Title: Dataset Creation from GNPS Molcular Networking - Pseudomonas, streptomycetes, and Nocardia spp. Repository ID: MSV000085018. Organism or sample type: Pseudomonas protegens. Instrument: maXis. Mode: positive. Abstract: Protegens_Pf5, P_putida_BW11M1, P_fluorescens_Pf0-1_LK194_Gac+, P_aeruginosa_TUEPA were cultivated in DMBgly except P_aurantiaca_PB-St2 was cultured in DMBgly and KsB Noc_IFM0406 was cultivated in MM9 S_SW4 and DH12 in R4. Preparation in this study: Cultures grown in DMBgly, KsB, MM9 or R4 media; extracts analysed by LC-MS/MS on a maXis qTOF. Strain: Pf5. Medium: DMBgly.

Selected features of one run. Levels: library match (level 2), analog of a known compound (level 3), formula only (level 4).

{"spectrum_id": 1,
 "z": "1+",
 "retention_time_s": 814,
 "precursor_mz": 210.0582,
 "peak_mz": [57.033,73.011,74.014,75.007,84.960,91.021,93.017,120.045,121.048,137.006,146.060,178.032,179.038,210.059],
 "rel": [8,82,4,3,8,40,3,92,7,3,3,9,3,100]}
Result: Aerugine, C10H11NO2S, [M+H]+, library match (level 2). SMILES OCC1CSC(c2ccccc2O)=N1.
Peak assignments: 73.011 C3H5S+; 91.021 C3H7OS+; 120.045 C7H6NO+ (C3H6OS lost); 137.006 C7H5OS+ (C3H7NO lost); 146.060 C9H8NO+ (CH4OS lost); 178.032 C9H8NOS+ (CH4O lost); 210.059 C10H12NO2S+ (precursor)

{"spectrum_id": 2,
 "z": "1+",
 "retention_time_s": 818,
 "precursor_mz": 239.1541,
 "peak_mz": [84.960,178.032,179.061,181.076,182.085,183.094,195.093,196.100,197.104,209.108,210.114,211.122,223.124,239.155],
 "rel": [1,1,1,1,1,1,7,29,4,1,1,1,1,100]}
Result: The ion is C16H19N2+. (p = 1.00).
Peak assignments: 195.093 C13H11N2+ (C3H8 lost); 196.100 C13H12N2+•; 239.155 C16H19N2+ (precursor)

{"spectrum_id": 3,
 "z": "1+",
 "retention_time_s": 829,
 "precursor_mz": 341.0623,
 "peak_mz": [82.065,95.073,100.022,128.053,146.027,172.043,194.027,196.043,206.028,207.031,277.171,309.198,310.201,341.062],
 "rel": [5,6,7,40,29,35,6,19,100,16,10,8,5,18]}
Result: Ion C14H17N2O4S2+, likely [M+H]+ of C14H16N2O4S2; structure open. Class: Carboxylic acids and derivatives. (p = 0.94).
Peak assignments: 82.065 C5H8N+; 100.022 C4H6NS+; 128.053 C6H10NS+; 146.027 C5H8NO2S+; 172.043 C7H10NO2S+; 194.027 C9H8NO2S+; 196.043 C9H10NO2S+; 206.028 C10H8NO2S+; 341.062 C14H17N2O4S2+ (precursor)

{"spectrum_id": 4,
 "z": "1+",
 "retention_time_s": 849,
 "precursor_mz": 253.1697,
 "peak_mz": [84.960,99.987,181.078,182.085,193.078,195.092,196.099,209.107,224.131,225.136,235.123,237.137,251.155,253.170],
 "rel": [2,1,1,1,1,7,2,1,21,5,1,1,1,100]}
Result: Ion C17H21N2+, likely [M+H]+ of C17H20N2; structure open. (p = 0.93).
Ranked candidates: 4-(4-dimethylaminostyryl)-1-ethylpyridinium, CC[n+]1ccc(C=Cc2ccc(N(C)C)cc2)cc1 as [M]+, p=17%; 9-ethyl-1-(2-methylpropyl)pyrido[3,4-b]indole, CCn1c2ccccc2c2ccnc(CC(C)C)c21 as [M+H]+, p=14%; 2-(4-dimethylaminostyryl)-1-ethylpyridinium, CC[n+]1ccccc1C=Cc1ccc(N(C)C)cc1 as [M]+, p=5%; something else, p=64%
Peak assignments: 195.092 C13H11N2+ (C4H10 lost); 196.099 C13H12N2+•; 209.107 C14H13N2+ (C3H8 lost); 224.131 C15H16N2+•; 253.170 C17H21N2+ (precursor)

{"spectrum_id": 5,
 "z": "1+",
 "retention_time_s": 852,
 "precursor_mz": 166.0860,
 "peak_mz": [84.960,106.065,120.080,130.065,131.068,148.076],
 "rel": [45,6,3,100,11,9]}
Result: The ion is C9H12NO2+. This ion alone may not settle the call. (p = 0.97).
Peak assignments: 106.065 C7H8N+ (C2H4O2 lost); 130.065 C9H8N+ (2 H2O lost); 148.076 C9H10NO+ (H2O lost)

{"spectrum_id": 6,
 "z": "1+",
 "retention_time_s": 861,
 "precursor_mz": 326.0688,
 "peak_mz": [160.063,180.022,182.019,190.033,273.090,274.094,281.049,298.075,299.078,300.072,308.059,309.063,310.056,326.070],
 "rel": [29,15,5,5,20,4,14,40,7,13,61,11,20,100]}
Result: Ion C17H13ClN3O2+, likely [M+H]+ of C17H12ClN3O2; structure open. (p = 0.99).
Peak assignments: 180.022 C9H7ClNO+; 273.090 C17H11N3O+•; 281.049 C16H10ClN2O+ (CH3NO lost); 298.075 C16H13ClN3O+ (CO lost); 308.059 C17H11ClN3O+ (H2O lost); 326.070 C17H13ClN3O2+ (precursor)

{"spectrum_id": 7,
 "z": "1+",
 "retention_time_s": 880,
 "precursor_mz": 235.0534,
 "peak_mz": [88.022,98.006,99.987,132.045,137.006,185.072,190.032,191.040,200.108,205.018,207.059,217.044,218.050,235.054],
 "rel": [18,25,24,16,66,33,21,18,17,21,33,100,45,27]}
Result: Ion C11H11N2O2S+, likely [M+H]+ of C11H10N2O2S; structure open. (p = 0.93).
Peak assignments: 88.022 C3H6NS+; 98.006 C4H4NS+; 132.045 C8H6NO+; 137.006 C7H5OS+ (C4H6N2O lost); 185.072 C11H9N2O+ (H2OS lost); 190.032 C10H8NOS+ (CH3NO lost); 191.040 C10H9NOS+•; 207.059 C10H11N2OS+ (CO lost); 217.044 C11H9N2OS+ (H2O lost); 235.054 C11H11N2O2S+ (precursor)

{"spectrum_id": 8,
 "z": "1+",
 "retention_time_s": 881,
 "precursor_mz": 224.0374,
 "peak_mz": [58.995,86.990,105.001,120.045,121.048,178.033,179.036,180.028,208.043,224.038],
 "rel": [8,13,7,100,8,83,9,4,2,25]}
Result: [M+H]+, C10H9NO3S, O=C(O)C1CSC(c2ccccc2O)=N1, Dihydroaeruginoic acid [level 2].
Peak assignments: 58.995 C2H3S+; 86.990 C3H3OS+; 105.001 C3H5O2S+; 120.045 C7H6NO+; 178.033 C9H8NOS+ (CH2O2 lost); 224.038 C10H10NO3S+ (precursor)

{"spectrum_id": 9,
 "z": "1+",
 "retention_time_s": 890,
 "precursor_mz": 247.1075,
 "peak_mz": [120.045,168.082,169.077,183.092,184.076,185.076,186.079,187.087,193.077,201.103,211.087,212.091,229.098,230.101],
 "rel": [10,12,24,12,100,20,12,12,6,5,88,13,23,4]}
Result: Level 4: C13H14N2O3 | [M+H]+.
Peak assignments: 120.045 C7H6NO+; 168.082 C12H10N+ (CH5NO3 lost); 169.077 C11H9N2+ (C2H6O3 lost); 183.092 C12H11N2+ (CH2O2 + H2O lost); 184.076 C12H10NO+ (CH5NO2 lost); 187.087 C11H11N2O+ (C2H4O2 lost); 193.077 C13H9N2+ (3 H2O lost); 201.103 C12H13N2O+ (CH2O2 lost); 211.087 C13H11N2O+ (2 H2O lost); 229.098 C13H13N2O2+ (H2O lost)

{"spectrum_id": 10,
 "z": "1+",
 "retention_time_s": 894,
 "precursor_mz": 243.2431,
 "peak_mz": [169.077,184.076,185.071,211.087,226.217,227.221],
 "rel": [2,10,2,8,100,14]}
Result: Ion C14H31N2O+, likely [M+H]+ of C14H30N2O; structure open. (p = 0.93).
Ranked candidates for C14H30N2O [M+H]+: N-(2-aminoethyl)dodecanamide, CCCCCCCCCCCC(=O)NCCN, p=31%; N-(3-aminopropyl)undecanamide, CCCCCCCCCCC(=O)NCCCN (in silico), p=3%; something else, p=66%
Peak assignments: 226.217 C14H28NO+ (NH3 lost)

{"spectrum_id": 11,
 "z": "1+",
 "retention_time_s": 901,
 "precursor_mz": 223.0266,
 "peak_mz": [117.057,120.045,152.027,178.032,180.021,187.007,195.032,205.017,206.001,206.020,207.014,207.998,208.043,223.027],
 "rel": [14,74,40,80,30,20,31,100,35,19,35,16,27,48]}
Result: Ion C10H8ClN2O2+, likely [M+H]+ of C10H7ClN2O2; structure open. (p = 0.96).
Peak assignments: 117.057 C8H7N+•; 120.045 C7H6NO+; 152.027 C8H7ClN+ (C2HNO2 lost); 180.021 C9H7ClNO+ (HNCO lost); 195.032 C9H8ClN2O+ (CO lost); 205.017 C10H6ClN2O+ (H2O lost); 206.001 C10H5ClNO2+ (NH3 lost); 223.027 C10H8ClN2O2+ (precursor)

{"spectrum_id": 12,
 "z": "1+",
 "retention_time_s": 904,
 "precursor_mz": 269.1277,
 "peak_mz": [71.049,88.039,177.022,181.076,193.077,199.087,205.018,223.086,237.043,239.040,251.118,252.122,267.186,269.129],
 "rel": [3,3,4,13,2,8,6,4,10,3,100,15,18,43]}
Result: Ion C16H17N2O2+, likely [M+H]+ of C16H16N2O2; structure open. (p = 0.96).
Peak assignments: 181.076 C12H9N2+ (C4H8O2 lost); 199.087 C12H11N2O+ (C4H6O lost); 251.118 C16H15N2O+ (H2O lost); 269.129 C16H17N2O2+ (precursor)

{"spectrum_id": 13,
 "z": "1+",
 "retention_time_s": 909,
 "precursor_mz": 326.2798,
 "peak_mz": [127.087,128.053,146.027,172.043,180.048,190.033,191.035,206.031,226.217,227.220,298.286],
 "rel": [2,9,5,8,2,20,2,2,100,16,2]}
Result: Ion C18H36N3O2+, likely [M+H]+ of C18H35N3O2; structure open. (p = 0.98).
Ranked candidates for C18H35N3O2 [M+H]+: N-[2-(3-oxopiperazin-1-yl)ethyl]dodecanamide, CCCCCCCCCCCC(=O)NCCN1CCNC(=O)C1, p=53%; something else, p=47%
Peak assignments: 226.217 C14H28NO+

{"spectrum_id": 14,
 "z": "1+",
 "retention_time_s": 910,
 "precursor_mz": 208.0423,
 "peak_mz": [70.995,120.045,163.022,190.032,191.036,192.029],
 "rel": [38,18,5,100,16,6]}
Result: Ion C10H10NO2S+, likely [M+H]+ of C10H9NO2S; structure open. (p = 0.99).
Ranked candidates for C10H9NO2S [M+H]+: Aeruginol, OCc1csc(-c2ccccc2O)n1, p=29%; 4-[4-(hydroxymethyl)-1,3-thiazol-2-yl]phenol, OCc1csc(-c2ccc(O)cc2)n1, p=7%; something else, p=64%
Peak assignments: 70.995 C3H3S+; 120.045 C7H6NO+ (C3H4OS lost); 163.022 C9H7OS+ (CH3NO lost); 190.032 C10H8NOS+ (H2O lost)

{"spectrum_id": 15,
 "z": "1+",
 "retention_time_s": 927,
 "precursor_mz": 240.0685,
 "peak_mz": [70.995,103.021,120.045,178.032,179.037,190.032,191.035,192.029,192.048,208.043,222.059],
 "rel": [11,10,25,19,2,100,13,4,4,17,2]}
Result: Ion C11H14NO3S+, likely [M+H]+ of C11H13NO3S; structure open. (p = 0.95).
Ranked candidates for C11H13NO3S [M+H]+: COC(O)C1CSC(c2ccccc2O)=N1 (in silico), p=9%; COCC1(O)CSC(c2ccccc2O)=N1 (in silico), p=4%; COC1(CO)CSC(c2ccccc2O)=N1 (in silico), p=3%; COC1SC(c2ccccc2O)=NC1CO (in silico), p=3%; something else, p=81%
Peak assignments: 70.995 C3H3S+; 103.021 C4H7OS+; 120.045 C7H6NO+; 178.032 C9H8NOS+ (C2H6O2 lost); 190.032 C10H8NOS+ (CH6O2 lost); 208.043 C10H10NO2S+ (CH4O lost)

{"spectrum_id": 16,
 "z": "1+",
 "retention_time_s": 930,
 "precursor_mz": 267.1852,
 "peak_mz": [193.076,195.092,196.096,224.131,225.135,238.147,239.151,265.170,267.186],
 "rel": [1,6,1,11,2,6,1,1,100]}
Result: Ion C18H23N2+, likely [M+H]+ of C18H22N2; structure open. (p = 0.96).
Ranked candidates for C18H22N2 [M+H]+: 5,10-dipropylphenazine, CCCN1c2ccccc2N(CCC)c2ccccc21, p=34%; CCCN(CCC)c1ccc2[nH]c3ccccc3c2c1 (in silico), p=3%; something else, p=63%
Peak assignments: 195.092 C13H11N2+ (C5H12 lost); 224.131 C15H16N2+•; 238.147 C16H18N2+•; 267.186 C18H23N2+ (precursor)

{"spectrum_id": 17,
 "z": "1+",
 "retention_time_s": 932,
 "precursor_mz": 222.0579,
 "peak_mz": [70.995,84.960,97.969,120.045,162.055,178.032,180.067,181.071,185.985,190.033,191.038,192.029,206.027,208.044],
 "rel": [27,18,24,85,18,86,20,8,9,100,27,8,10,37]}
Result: The ion is C11H12NO2S+. (p = 0.97).
Peak assignments: 70.995 C3H3S+; 97.969 C3NOS+; 120.045 C7H6NO+; 162.055 C9H8NO2+ (C2H4S lost); 178.032 C9H8NOS+ (C2H4O lost); 190.033 C10H8NOS+ (CH4O lost); 206.027 C10H8NO2S+ (CH4 lost); 208.044 C10H10NO2S+ (CH2 lost)

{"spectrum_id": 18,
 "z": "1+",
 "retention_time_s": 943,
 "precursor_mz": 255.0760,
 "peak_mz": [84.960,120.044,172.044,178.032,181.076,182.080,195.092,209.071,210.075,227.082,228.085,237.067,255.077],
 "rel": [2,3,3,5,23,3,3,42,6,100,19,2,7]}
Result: Ion C14H11N2O3+, likely [M+H]+ of C14H10N2O3; structure open. (p = 0.97).
Ranked candidates for C14H10N2O3 [M+H]+: 9H-Pyrido(3,4-b)indole-3-carboxylic acid, 1-acetyl-, CC(=O)c1nc(C(=O)O)cc2c1[nH]c1ccccc12, p=15%; O=C(O)c1cc2c([nH]c3ccccc32)c(C=CO)n1 (in silico), p=10%; something else, p=75%
Peak assignments: 181.076 C12H9N2+ (C2H2O3 lost); 209.071 C13H9N2O+ (CH2O2 lost); 227.082 C13H11N2O2+ (CO lost); 255.077 C14H11N2O3+ (precursor)

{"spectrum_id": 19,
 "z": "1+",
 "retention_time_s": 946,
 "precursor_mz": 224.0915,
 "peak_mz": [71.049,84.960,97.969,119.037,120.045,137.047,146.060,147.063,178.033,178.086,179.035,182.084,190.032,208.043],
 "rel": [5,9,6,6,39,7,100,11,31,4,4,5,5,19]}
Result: Ion C11H14NO4+, likely [M+H]+ of C11H13NO4; structure open. (p = 0.99).
Peak assignments: 71.049 C4H7O+; 120.045 C7H6NO+; 146.060 C9H8NO+ (C2H6O3 lost); 178.086 C10H12NO2+ (CH2O2 lost)

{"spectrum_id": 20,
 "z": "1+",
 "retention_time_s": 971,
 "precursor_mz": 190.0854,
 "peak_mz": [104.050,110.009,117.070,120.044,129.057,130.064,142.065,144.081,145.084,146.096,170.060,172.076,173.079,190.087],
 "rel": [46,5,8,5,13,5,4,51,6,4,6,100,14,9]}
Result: Ion C11H12NO2+, likely [M+H]+ of C11H11NO2; structure open. (p = 0.97).
Peak assignments: 104.050 C7H6N+ (C4H6O2 lost); 117.070 C9H9+ (C2H3NO2 lost); 120.044 C7H6NO+ (C4H6O lost); 129.057 C9H7N+•; 144.081 C10H10N+ (CH2O2 lost); 172.076 C11H10NO+ (H2O lost); 190.087 C11H12NO2+ (precursor)

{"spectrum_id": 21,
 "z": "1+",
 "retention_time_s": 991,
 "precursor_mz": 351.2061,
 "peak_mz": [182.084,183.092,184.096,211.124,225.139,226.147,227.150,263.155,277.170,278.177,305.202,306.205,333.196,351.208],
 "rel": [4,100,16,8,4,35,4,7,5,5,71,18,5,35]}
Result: Ion C22H27N2O2+, likely [M+H]+ of C22H26N2O2; structure open. (p = 0.99).
Peak assignments: 183.092 C12H11N2+; 211.124 C14H15N2+; 225.139 C15H17N2+; 226.147 C15H18N2+•; 263.155 C18H19N2+ (C4H8O2 lost); 277.170 C19H21N2+ (C3H6O2 lost); 305.202 C21H25N2+ (CH2O2 lost); 333.196 C22H25N2O+ (H2O lost); 351.208 C22H27N2O2+ (precursor)

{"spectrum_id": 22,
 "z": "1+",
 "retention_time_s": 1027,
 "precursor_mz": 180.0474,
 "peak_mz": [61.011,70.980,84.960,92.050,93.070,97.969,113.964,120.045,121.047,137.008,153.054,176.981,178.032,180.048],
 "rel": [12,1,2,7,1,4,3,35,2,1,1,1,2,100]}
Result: Ion C9H10NOS+, likely [M+H]+ of C9H9NOS; structure open. (p = 0.97).
Ranked candidates for C9H9NOS [M+H]+: 2-(4,5-dihydro-1,3-thiazol-2-yl)phenol, Oc1ccccc1C1=NCCS1 (in silico), p=17%; something else, p=83%
Peak assignments: 61.011 C2H5S+; 92.050 C6H6N+ (C3H4OS lost); 97.969 C3NOS+ (C6H10 lost); 120.045 C7H6NO+ (C2H4S lost); 180.048 C9H10NOS+ (precursor)

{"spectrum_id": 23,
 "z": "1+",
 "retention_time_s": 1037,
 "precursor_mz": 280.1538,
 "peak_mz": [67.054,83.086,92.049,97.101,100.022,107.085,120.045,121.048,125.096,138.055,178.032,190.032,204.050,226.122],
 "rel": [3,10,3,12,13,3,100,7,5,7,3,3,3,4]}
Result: The ion is C15H22NO4+. (p = 1.00).
Peak assignments: 83.086 C6H11+; 97.101 C7H13+; 120.045 C7H6NO+; 125.096 C8H13O+; 138.055 C7H8NO2+

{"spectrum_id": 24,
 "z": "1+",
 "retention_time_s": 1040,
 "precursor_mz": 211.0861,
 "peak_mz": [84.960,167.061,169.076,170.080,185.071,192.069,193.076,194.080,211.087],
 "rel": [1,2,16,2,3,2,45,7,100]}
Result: [M+H]+ of 1-acetyl beta carboline (C13H10N2O); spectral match. CC(=O)c1nccc2c1[nH]c1ccccc12.
Peak assignments: 167.061 C11H7N2+ (C2H4O lost); 169.076 C11H9N2+ (C2H2O lost); 185.071 C11H9N2O+ (C2H2 lost); 193.076 C13H9N2+ (H2O lost); 211.087 C13H11N2O+ (precursor)

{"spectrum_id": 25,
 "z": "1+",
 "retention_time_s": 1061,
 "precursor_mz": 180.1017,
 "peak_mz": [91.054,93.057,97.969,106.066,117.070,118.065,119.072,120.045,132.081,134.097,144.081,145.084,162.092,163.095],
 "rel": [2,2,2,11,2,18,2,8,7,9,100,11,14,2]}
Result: Ion C10H14NO2+, likely [M+H]+ of C10H13NO2; structure open. (p = 0.99).
Ranked candidates for C10H13NO2 [M+H]+: 2-(propylamino)benzoic acid, CCCNc1ccccc1C(=O)O, p=17%; something else, p=83%
Peak assignments: 106.066 C7H8N+ (C3H6O2 lost); 118.065 C8H8N+ (C2H6O2 lost); 120.045 C7H6NO+ (C3H8O lost); 132.081 C9H10N+ (CH4O2 lost); 134.097 C9H12N+ (CH2O2 lost); 144.081 C10H10N+ (2 H2O lost); 162.092 C10H12NO+ (H2O lost)

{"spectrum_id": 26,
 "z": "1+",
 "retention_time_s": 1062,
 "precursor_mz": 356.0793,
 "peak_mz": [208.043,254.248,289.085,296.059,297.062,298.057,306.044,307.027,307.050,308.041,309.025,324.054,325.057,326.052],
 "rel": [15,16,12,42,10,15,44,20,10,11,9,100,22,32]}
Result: Ion C18H15ClN3O3+, likely [M+H]+ of C18H14ClN3O3; structure open. (p = 0.98).
Peak assignments: 289.085 C17H11N3O2+•; 296.059 C16H11ClN3O+ (C2H4O2 lost); 306.044 C17H9ClN3O+ (CH6O2 lost); 307.027 C17H8ClN2O2+ (CH7NO lost); 324.054 C17H11ClN3O2+ (CH4O lost)

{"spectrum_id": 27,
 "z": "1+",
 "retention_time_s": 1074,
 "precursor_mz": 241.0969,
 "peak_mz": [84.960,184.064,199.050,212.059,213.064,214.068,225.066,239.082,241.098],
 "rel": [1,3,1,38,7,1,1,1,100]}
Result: Ion C14H13N2O2+, likely [M+H]+ of C14H12N2O2; structure open. (p = 0.88).
Peak assignments: 212.059 C12H8N2O2+•; 241.098 C14H13N2O2+ (precursor)

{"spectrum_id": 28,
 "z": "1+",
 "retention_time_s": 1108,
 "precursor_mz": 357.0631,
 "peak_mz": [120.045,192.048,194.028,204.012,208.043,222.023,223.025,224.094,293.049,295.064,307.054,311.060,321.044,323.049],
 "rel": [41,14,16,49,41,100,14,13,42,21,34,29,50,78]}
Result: Ion C18H14ClN2O4+, likely [M+H]+ of C18H13ClN2O4; structure open. (p = 0.99).
Peak assignments: 120.045 C7H6NO+; 222.023 C15H7Cl+•; 224.094 C14H12N2O+•; 293.049 C17H10ClN2O+ (CH2O2 + H2O lost); 295.064 C17H12ClN2O+ (CH2O3 lost); 311.060 C17H12ClN2O2+ (CH2O2 lost); 321.044 C18H10ClN2O2+ (2 H2O lost)

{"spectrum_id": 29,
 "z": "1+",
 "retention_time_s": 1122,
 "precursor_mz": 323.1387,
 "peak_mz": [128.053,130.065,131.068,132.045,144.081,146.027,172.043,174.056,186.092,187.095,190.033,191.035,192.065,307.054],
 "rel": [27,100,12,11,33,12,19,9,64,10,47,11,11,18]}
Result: Ion C19H19N2O3+, likely [M+H]+ of C19H18N2O3; structure open. (p = 0.97).
Peak assignments: 130.065 C9H8N+; 132.045 C8H6NO+; 144.081 C10H10N+; 174.056 C10H8NO2+; 186.092 C12H12NO+; 192.065 C10H10NO3+

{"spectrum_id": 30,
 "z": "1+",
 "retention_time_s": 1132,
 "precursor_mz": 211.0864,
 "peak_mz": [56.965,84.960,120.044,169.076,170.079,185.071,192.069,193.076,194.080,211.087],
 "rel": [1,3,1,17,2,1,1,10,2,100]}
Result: Best structure, with high confidence: 1-acetyl beta carboline, CC(=O)c1nccc2c1[nH]c1ccccc12 (C13H10N2O, [M+H]+). (p = 0.91).
Ranked candidates for C13H10N2O [M+H]+: 1-acetyl beta carboline, CC(=O)c1nccc2c1[nH]c1ccccc12, p=91%; something else, p=9%
Peak assignments: 169.076 C11H9N2+ (C2H2O lost); 185.071 C11H9N2O+ (C2H2 lost); 193.076 C13H9N2+ (H2O lost); 211.087 C13H11N2O+ (precursor)

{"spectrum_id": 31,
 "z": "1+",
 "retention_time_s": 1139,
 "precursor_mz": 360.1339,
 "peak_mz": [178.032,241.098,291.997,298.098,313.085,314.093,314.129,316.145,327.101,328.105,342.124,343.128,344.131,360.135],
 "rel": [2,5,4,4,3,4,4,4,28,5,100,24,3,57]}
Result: Ion C21H18N3O3+, likely [M+H]+ of C21H17N3O3; structure open. (p = 0.95).
Peak assignments: 241.098 C14H13N2O2+; 298.098 C19H12N3O+ (C2H6O2 lost); 314.093 C19H12N3O2+ (C2H6O lost); 316.145 C20H18N3O+ (CO2 lost); 327.101 C20H13N3O2+•; 342.124 C21H16N3O2+ (H2O lost); 360.135 C21H18N3O3+ (precursor)

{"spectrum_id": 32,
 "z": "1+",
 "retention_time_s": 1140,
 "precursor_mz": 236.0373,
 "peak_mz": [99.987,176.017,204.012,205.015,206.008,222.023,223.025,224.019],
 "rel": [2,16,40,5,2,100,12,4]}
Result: Ion C11H10NO3S+, likely [M+H]+ of C11H9NO3S; structure open. (p = 1.00).
Ranked candidates for C11H9NO3S [M+H]+: methyl 2-(2-hydroxyphenyl)-thiazole-4-carboxylate, COC(=O)c1csc(-c2ccccc2O)n1, p=43%; methyl 2-(4-hydroxyphenyl)-1,3-thiazole-4-carboxylate, COC(=O)c1csc(-c2ccc(O)cc2)n1, p=12%; methyl 4-hydroxy-2-sulfanylidene-1H-quinoline-3-carboxylate, COC(=O)c1c(O)c2ccccc2[nH]c1=S, p=3%; something else, p=42%
Peak assignments: 176.017 C9H6NOS+ (C2H4O2 lost); 204.012 C10H6NO2S+ (CH4O lost); 222.023 C10H8NO3S+ (CH2 lost)

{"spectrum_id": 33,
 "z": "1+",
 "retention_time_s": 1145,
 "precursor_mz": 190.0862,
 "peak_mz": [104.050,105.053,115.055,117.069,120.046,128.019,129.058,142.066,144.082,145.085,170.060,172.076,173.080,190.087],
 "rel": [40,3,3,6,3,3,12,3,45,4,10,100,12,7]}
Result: Ion C11H12NO2+, likely [M+H]+ of C11H11NO2; structure open. (p = 0.97).
Peak assignments: 104.050 C7H6N+ (C4H6O2 lost); 117.069 C9H9+ (C2H3NO2 lost); 129.058 C9H7N+•; 144.082 C10H10N+ (CH2O2 lost); 172.076 C11H10NO+ (H2O lost); 190.087 C11H12NO2+ (precursor)
